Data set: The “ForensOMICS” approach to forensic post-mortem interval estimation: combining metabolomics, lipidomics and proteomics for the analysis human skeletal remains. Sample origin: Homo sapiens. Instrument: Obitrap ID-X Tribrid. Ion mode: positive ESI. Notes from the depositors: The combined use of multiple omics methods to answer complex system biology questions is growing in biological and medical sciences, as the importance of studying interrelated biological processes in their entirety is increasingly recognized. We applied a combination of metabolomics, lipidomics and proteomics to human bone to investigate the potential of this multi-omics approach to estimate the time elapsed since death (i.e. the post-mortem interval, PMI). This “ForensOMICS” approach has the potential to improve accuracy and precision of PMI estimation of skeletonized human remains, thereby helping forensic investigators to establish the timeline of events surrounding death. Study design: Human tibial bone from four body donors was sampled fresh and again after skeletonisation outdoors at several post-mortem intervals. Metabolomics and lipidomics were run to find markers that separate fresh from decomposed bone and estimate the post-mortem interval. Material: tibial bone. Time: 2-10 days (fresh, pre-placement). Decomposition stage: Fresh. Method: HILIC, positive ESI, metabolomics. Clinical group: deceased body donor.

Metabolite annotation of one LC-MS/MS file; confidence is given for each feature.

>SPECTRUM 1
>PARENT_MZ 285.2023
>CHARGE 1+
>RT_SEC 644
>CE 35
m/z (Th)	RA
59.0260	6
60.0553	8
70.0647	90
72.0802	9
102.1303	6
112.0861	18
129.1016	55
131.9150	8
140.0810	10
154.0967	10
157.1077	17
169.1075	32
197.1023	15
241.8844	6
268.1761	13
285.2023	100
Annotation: Ion C12H25N6O2+, likely [M+H]+ of C12H24N6O2; structure open.
Structure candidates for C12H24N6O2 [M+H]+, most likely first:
- 22% NC(N)=NCCCC(N)C(=O)NCC(=O)N1CCCC1 (in silico)
- 78% none of these
Annotated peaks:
- m/z 70.0647 C4H8N+
- m/z 72.0802 C4H10N+
- m/z 112.0861 C5H10N3+ (loss of C7H15N3O2)
- m/z 129.1016 C6H13N2O+ (loss of C6H12N4O)
- m/z 140.0810 C6H10N3O+ (loss of C6H15N3O)
- m/z 154.0967 C7H12N3O+ (loss of C5H13N3O)
- m/z 157.1077 C6H13N4O+ (loss of C6H12N2O)
- m/z 169.1075 C7H13N4O+ (loss of C5H12N2O)
- m/z 197.1023 C8H13N4O2+ (loss of C4H12N2)
- m/z 268.1761 C12H22N5O2+ (loss of NH3)
- m/z 285.2023 precursor

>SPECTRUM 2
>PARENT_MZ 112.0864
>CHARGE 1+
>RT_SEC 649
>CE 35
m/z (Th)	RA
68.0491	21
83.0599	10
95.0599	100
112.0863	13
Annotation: C5H9N3, seen as [M+H]+. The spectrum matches Histamine, NCCc1c[nH]cn1 (MSI level 2).
Annotated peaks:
- m/z 68.0491 C4H6N+ (loss of CH4N2)
- m/z 83.0599 C4H7N2+ (loss of CH3N)
- m/z 95.0599 C5H7N2+ (loss of NH3)
- m/z 112.0863 precursor

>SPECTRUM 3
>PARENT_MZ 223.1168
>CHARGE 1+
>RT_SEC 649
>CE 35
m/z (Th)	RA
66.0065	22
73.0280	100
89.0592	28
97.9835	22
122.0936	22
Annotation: The ion is C9H19O6+.
Annotated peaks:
- m/z 73.0280 C3H5O2+ (loss of C6H14O4)
- m/z 89.0592 C4H9O2+ (loss of C5H10O4)

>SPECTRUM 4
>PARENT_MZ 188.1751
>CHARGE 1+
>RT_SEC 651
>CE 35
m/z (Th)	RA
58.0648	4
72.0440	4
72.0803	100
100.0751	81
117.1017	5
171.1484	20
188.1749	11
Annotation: N1-Acetylspermidine, C9H21N3O, [M+H]+, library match (level 2). SMILES CC(=O)NCCCNCCCCN. (Organic acids and derivatives / Carboximidic acids and derivatives).
Annotated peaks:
- m/z 58.0648 C3H8N+ (loss of C6H14N2O)
- m/z 72.0440 C3H6NO+ (loss of C6H16N2)
- m/z 72.0803 C4H10N+ (loss of C5H12N2O)
- m/z 100.0751 C5H10NO+ (loss of C4H12N2)
- m/z 117.1017 C5H13N2O+ (loss of C4H9N)
- m/z 171.1484 C9H19N2O+ (loss of NH3)
- m/z 188.1749 precursor

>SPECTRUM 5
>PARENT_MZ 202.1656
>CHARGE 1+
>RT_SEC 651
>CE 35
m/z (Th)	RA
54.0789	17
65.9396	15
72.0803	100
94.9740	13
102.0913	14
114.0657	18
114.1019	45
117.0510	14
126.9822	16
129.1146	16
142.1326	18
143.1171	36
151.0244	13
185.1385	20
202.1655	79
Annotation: Ion C8H20N5O+, likely [M+H]+ of C8H19N5O; structure open. Likely class: Carboxylic acids and derivatives.
Structure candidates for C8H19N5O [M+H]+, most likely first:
- 6% N=C(N)NCCCCNC(=O)CCN (in silico)
- 4% 2-amino-N-[4-(diaminomethylideneamino)butyl]propanamide, CC(N)C(=O)NCCCCN=C(N)N (in silico)
- 4% CNCC(=O)NCCCCNC(=N)N (in silico)
- 86% none of these
Annotated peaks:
- m/z 72.0803 C4H10N+ (loss of C4H10N4O)
- m/z 102.0913 C5H12NO+ (loss of C3H8N4)
- m/z 114.0657 C4H8N3O+ (loss of C4H12N2)
- m/z 114.1019 C5H12N3+ (loss of C3H8N2O)
- m/z 142.1326 C7H16N3+ (loss of CH4N2O)
- m/z 143.1171 C7H15N2O+ (loss of CH5N3)
- m/z 185.1385 C8H17N4O+ (loss of NH3)
- m/z 202.1655 precursor
